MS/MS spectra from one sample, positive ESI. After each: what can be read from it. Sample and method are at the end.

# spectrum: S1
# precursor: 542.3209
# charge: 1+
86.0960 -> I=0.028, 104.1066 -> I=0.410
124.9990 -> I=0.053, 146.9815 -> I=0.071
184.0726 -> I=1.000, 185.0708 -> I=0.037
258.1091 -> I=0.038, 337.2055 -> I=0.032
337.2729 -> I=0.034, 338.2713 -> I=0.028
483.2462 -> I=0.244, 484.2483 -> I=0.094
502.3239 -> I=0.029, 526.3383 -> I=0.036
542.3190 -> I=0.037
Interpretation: Composition C26H50NNaO7P+; not identified further. Class: Glycerophospholipids. RT 386 s.
Peak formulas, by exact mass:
542.3190 precursor
483.2462 C23H41NaO7P+ (C3H9N lost)
146.9815 C2H5NaO4P+
104.1066 C5H14NO+

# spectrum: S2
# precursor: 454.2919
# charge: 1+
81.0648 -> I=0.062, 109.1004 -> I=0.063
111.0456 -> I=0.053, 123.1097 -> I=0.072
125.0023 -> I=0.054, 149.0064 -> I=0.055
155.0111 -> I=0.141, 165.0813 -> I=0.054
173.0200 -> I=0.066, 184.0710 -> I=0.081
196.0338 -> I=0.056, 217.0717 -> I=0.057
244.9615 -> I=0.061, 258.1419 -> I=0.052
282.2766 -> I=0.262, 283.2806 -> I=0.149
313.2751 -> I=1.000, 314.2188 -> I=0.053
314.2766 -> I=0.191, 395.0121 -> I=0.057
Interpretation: Composition C21H45NO7P+; not identified further. Class: Glycerophospholipids. RT 396 s.
Peak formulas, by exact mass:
313.2751 C19H37O3+ (C2H8NO4P lost)
282.2766 C18H36NO+ (C3H9O6P lost)
173.0200 C3H10O6P+
155.0111 C3H8O5P+
109.1004 C8H13+

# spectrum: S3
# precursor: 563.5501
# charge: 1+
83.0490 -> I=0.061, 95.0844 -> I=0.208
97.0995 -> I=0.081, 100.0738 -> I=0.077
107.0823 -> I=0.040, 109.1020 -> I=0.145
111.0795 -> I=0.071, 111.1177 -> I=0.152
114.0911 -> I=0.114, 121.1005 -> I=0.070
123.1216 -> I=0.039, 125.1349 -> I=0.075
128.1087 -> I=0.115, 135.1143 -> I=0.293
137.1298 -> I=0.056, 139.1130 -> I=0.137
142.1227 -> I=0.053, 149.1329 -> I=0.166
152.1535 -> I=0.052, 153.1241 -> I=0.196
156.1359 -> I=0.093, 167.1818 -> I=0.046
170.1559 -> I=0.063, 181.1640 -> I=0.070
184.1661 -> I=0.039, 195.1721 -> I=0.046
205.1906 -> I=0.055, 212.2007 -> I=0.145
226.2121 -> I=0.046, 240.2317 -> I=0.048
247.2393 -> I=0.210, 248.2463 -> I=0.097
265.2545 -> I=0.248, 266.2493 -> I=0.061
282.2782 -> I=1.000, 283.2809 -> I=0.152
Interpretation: Composition C36H71N2O2+; not identified further. RT 496 s.
Peak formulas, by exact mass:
282.2782 C18H36NO+
266.2493 C17H32NO+
247.2393 C13H31N2O2+
240.2317 C15H30NO+
212.2007 C13H26NO+
205.1906 C10H25N2O2+
149.1329 C11H17+
142.1227 C8H16NO+
121.1005 C9H13+
114.0911 C6H12NO+
111.1177 C8H15+
111.0795 C7H11O+
109.1020 C8H13+
107.0823 C3H11N2O2+
95.0844 C7H11+
83.0490 C5H7O+

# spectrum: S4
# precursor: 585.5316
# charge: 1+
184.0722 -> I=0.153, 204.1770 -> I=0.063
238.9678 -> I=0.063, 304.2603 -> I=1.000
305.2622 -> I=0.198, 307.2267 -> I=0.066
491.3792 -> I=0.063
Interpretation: Composition C36H70N2NaO2+; not identified further. Another ion of the same compound would help confirm this. RT 497 s.
Peak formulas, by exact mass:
304.2603 C18H35NNaO+

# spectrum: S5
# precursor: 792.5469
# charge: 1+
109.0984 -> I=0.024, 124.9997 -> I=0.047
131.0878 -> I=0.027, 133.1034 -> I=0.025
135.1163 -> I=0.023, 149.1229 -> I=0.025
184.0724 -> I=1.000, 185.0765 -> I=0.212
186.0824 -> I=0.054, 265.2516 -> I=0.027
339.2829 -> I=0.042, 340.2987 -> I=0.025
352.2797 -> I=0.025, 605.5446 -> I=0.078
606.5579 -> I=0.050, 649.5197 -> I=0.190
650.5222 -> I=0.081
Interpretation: Ion formula probably C45H79NO8P+. RT 521 s.
Peak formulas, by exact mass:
124.9997 C2H6O4P+

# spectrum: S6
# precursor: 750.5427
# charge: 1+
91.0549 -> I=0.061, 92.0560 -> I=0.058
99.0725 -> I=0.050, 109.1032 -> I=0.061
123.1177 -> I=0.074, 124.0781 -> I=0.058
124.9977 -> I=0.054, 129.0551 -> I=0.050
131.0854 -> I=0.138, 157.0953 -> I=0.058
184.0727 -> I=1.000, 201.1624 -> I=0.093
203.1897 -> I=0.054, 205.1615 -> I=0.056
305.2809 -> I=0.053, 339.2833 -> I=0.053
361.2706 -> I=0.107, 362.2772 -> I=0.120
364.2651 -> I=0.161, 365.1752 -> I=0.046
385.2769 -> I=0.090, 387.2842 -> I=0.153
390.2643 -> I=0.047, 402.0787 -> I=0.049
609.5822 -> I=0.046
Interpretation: Ion formula probably C43H77NO7P+. Class: Glycerophospholipids. RT 558 s.
Peak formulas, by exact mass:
390.2643 C23H36NO4+
365.1752 C23H25O4+
364.2651 C25H34NO+
361.2706 C23H37O3+
305.2809 C21H37O+
201.1624 C15H21+
131.0854 C10H11+
129.0551 C6H9O3+
123.1177 C9H15+
91.0549 C7H7+

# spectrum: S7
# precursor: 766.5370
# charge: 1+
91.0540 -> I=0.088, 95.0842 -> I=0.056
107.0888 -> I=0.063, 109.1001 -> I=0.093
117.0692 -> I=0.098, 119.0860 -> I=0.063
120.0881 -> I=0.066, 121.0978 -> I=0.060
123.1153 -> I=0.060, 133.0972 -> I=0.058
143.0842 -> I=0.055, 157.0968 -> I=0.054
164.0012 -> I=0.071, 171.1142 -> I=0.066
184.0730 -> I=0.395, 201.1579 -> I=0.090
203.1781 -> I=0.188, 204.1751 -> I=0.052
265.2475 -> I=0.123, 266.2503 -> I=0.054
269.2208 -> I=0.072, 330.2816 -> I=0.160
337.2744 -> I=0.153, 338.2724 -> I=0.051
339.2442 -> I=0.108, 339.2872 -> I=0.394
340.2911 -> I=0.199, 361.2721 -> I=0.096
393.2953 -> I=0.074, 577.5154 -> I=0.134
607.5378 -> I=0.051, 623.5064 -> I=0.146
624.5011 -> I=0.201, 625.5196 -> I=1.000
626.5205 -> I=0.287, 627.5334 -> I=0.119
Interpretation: Composition C43H77NO8P+; not identified further. Class: Glycerophospholipids. RT 583 s.
Peak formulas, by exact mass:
627.5334 C41H71O4+ (C2H6NO4P lost)
625.5196 C41H69O4+ (C2H8NO4P lost)
623.5064 C41H67O4+ (C2H10NO4P lost)
577.5154 C37H69O4+ (C6H8NO4P lost)
361.2721 C23H37O3+
339.2872 C21H39O3+
337.2744 C21H37O3+
204.1751 C14H22N+
203.1781 C15H23+
143.0842 C11H11+
123.1153 C9H15+
119.0860 C9H11+
117.0692 C9H9+
109.1001 C8H13+
95.0842 C7H11+
91.0540 C7H7+

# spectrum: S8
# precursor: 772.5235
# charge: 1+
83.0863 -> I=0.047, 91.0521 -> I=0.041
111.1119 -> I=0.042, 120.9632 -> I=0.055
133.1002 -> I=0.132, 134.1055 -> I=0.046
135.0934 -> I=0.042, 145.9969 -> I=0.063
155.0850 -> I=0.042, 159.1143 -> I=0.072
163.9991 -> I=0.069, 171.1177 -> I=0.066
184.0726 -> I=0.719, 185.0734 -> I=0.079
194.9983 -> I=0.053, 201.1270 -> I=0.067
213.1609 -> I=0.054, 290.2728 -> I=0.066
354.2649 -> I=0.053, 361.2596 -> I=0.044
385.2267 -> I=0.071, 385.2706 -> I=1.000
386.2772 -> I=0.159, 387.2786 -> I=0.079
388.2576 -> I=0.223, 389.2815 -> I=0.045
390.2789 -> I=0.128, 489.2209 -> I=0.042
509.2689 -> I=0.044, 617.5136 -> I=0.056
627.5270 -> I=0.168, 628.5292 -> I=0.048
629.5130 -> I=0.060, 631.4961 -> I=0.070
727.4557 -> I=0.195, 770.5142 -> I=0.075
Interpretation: Composition C45H75NO7P+; not identified further. Class: Glycerophospholipids. RT 583 s.
Peak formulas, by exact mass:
509.2689 C27H42O7P+
388.2576 C20H39NO4P+
354.2649 C20H36NO4+
201.1270 C14H17O+
171.1177 C13H15+
155.0850 C12H11+
133.1002 C10H13+
83.0863 C6H11+

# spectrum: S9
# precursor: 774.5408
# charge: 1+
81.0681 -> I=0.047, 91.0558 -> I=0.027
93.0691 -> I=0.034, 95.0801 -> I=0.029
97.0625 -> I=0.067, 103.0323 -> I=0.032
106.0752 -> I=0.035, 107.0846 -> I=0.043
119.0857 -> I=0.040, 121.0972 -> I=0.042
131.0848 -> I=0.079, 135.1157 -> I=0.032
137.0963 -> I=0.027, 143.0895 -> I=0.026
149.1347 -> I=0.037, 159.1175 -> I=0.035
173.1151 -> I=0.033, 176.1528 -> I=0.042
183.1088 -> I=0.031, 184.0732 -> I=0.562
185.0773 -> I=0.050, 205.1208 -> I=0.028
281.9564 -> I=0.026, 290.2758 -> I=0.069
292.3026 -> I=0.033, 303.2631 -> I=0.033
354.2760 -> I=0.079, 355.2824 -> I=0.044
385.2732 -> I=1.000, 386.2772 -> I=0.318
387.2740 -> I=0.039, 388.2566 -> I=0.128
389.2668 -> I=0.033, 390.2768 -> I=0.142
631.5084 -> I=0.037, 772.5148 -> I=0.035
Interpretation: Composition C45H77NO7P+; not identified further. Class: Glycerophospholipids. RT 589 s.
Peak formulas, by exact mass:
355.2824 C21H39O4+
131.0848 C10H11+
107.0846 C8H11+

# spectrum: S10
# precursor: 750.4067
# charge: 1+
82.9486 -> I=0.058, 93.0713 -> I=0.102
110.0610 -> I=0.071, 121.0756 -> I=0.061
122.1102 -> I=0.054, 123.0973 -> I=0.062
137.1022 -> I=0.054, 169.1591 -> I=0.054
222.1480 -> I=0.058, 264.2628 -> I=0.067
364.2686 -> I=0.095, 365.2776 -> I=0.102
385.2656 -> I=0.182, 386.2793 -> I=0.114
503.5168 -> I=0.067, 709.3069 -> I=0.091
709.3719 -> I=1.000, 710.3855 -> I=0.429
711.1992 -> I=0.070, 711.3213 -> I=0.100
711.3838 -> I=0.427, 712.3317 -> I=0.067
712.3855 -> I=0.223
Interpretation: Best formula C42H49F2N9O2 as [M+H]+; not identified further. RT 635 s.
Peak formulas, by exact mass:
710.3855 C40H48F2N8O2+•
709.3719 C40H47F2N8O2+ (C2H3N lost)
364.2686 C19H34N5O2+
264.2628 C9H30N9+
169.1591 C11H21O+
123.0973 C6H13F2+
93.0713 C4H10FO+

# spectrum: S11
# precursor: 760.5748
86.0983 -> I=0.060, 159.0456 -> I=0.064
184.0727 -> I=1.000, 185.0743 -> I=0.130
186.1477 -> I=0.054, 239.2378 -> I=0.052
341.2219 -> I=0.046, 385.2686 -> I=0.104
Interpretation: Unassigned. RT 636 s.

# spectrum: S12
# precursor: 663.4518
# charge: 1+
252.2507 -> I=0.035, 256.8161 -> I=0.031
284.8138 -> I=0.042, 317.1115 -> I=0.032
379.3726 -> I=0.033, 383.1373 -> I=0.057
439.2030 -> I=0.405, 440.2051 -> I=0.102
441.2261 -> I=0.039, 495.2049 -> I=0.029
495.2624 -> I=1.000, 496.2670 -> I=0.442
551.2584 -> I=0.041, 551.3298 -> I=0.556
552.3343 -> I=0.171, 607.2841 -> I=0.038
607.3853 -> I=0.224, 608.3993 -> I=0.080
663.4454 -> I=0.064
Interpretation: Composition C42H64O4P+; not identified further. Class: Organic phosphoric acids and derivatives. RT 708 s.
Peak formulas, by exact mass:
663.4454 precursor
607.3853 C38H56O4P+ (C4H8 lost)
551.3298 C34H48O4P+ (C8H16 lost)
495.2624 C30H40O4P+ (C12H24 lost)
439.2030 C26H32O4P+
383.1373 C22H24O4P+

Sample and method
Species: Mus musculus
Instrument: maXis
Sample metadata: treatment: gavage of Taurocholic acid; method: C18 reverse phase, ESI positive, maXis Impact HD; material: esophagus; background: antibiotic treated (ampicillin, vancomycin, neomycin, metronidazole); extract: methanol-water (7:3); health: healthy
Project: Antibiotic Mice All Tissue
Accession: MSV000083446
